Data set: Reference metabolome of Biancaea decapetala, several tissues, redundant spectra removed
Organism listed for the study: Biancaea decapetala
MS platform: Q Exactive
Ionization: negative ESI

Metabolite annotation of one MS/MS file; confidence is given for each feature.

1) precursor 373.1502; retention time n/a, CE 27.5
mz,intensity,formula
59.0138,100,C2H3O2-
197.1182,80,C11H17O3- (C6H8O6 lost)
241.1082,61,C12H17O5- (C5H8O4 lost)
149.0455,36,C5H9O5-
373.1510,34,C17H25O9- (precursor)
181.0865,16,C10H13O3- (C7H12O6 lost)
198.1218,8,
137.0972,8,C9H13O-
89.0244,6,C3H5O3-
57.0344,6,C3H5O-
242.1107,5,
167.0349,5,C8H7O4-
125.0242,5,C6H5O3-
119.0865,4,C9H11-
131.0350,2,
99.0448,2,
73.0297,2,
179.1079,2,
223.0970,2,
71.0136,2,
111.0087,2,
137.0236,2,
67.0553,2,
355.1177,2,
79.0622,2,
83.0139,2,
95.0503,2,
360.1771,2,
ID: C17H25O9-; most likely C17H26O9 as [M-H]-. No structure assigned. Confidence 0.97.
Possible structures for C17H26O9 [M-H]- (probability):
CC(=CC=CCC(C)C(O)CC(=O)O)C(=O)OCC(O)C(O)C(=O)CO (in silico): 0.07
CC(=CC=CCC(C)C(O)CC(=O)O)C(=O)OC1OCC(O)C(O)C1O (in silico): 0.07
other: 0.86

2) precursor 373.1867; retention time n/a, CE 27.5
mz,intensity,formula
165.1284,100,C11H17O-
197.1546,62,C12H21O2- (C6H8O6 lost)
241.1445,42,C13H21O4- (C5H8O4 lost)
149.0455,24,C5H9O5-
111.0817,12,C7H11O-
97.0659,10,C6H9O-
166.1319,7,
89.0245,7,C3H5O3-
209.1182,5,C12H17O3- (C6H12O5 lost)
198.1577,5,
83.0502,5,C5H7O-
242.1487,4,
163.1127,4,
131.0349,3,
61.9882,3,
59.0137,3,
71.0139,3,
57.0344,2,
73.0294,2,
109.0658,2,
95.0499,1,
227.1282,1,
87.0087,1,
373.1897,1,C18H29O8- (precursor)
ID: The ion is C18H29O8-. Confidence 0.94.

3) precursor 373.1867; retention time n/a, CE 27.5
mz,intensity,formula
165.1284,100,C11H17O-
227.1287,11,C12H19O4- (C6H10O4 lost)
111.0816,9,C7H11O-
209.1180,7,C12H17O3- (C6H12O5 lost)
166.1319,7,
241.1445,5,C13H21O4- (C5H8O4 lost)
57.0345,4,
131.0351,3,
73.0295,2,
69.0345,2,
181.1231,2,
59.0139,2,
191.1074,2,
71.0138,1,
228.1330,1,
ID: C18H29O8-; most likely C18H30O8 as [M-H]-. No structure assigned. Confidence 0.89.

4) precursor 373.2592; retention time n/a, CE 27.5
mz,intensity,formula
373.2593,100,C20H37O6- (precursor)
171.1027,8,C9H15O3-
59.0138,5,C2H3O2-
57.0345,3,C3H5O-
125.0972,2,C8H13O-
325.2384,2,C19H33O4- (CH4O2 lost)
127.1132,2,C8H15O-
355.2474,2,
137.0973,2,C9H13O-
285.2079,2,C16H29O4- (C4H8O2 lost)
71.0137,2,C3H3O2-
137.0243,2,C7H5O3-
155.1078,2,C9H15O2-
85.0293,1,C4H5O2-
101.0245,1,C4H5O3-
163.0401,1,C9H7O3-
73.0294,1,C3H5O2-
125.0244,1,C6H5O3-
119.0504,1,C8H7O-
123.0816,1,C8H11O-
167.0351,1,C8H7O4-
371.2456,1,
83.0140,1,C4H3O2-
93.0346,1,C6H5O-
293.1040,1,
185.1182,1,C10H17O3- (C10H20O3 lost)
327.2167,1,
69.0344,1,C4H5O-
ID: C20H37O6-; most likely C20H38O6 as [M-H]-. No structure assigned. Confidence 0.95.

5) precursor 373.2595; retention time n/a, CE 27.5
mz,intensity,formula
373.2592,100,C20H37O6- (precursor)
171.1026,8,C9H15O3-
59.0138,8,C2H3O2-
57.0345,4,C3H5O-
125.0973,3,C8H13O-
125.0245,2,C6H5O3-
71.0138,2,C3H3O2-
155.1075,2,C9H15O2-
325.2383,2,C19H33O4- (CH4O2 lost)
127.1129,2,C8H15O-
137.0244,2,C7H5O3-
73.0295,2,C3H5O2-
167.0345,2,C8H7O4-
285.2082,2,C16H29O4- (C4H8O2 lost)
355.2482,2,
101.0243,1,C4H5O3-
85.0296,1,C4H5O2-
119.0505,1,C8H7O-
137.0974,1,C9H13O-
168.0426,1,C8H8O4-•
293.1033,1,
93.0346,1,C6H5O-
163.0403,1,C9H7O3-
113.0242,1,C5H5O3-
283.1341,1,
185.1175,1,
83.0140,1,C4H3O2-
173.0453,1,C7H9O5-
ID: C20H37O6-; most likely C20H38O6 as [M-H]-. No structure assigned. Confidence 0.93.
